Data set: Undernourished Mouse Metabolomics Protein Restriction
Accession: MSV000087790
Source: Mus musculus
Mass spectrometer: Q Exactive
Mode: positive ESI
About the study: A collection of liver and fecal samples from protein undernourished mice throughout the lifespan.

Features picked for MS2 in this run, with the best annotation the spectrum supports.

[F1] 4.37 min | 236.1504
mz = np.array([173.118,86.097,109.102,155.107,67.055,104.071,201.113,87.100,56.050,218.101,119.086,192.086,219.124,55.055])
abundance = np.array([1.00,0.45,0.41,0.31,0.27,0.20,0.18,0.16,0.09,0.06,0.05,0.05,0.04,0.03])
label = ["C9H17O3+","","C8H13+","C9H15O2+","C5H7+","","C10H17O4+","","","","C9H11+","","C10H19O5+",""]
Best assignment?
Ion formula C10H22NO5+; adduct and structure open.

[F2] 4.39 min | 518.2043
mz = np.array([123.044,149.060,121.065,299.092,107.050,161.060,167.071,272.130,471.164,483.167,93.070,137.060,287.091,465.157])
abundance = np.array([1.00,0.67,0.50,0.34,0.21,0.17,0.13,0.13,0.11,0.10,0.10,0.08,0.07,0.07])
label = ["C7H7O2+","C9H9O2+","C8H9O+","C17H15O5+","C7H7O+","C10H9O2+","C9H11O3+","C16H18NO3+","C25H27O9+","C26H27O9+","C7H9+","C8H9O2+","C16H15O5+","C26H25O8+"]
Identity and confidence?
Likely formula C26H28O10 ([M+NH4]+, ion C26H32NO10+).

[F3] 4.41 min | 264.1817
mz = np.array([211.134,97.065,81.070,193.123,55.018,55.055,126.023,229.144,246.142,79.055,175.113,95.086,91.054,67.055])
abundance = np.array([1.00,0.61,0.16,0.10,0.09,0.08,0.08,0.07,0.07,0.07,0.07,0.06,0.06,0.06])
label = ["C12H19O3+","C6H9O+","C6H9+","C12H17O2+","C3H3O+","C4H7+","","C12H21O4+","","C6H7+","C12H15O+","C7H11+","C7H7+","C5H7+"]
Best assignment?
Ion formula C12H26NO5+; adduct and structure open.
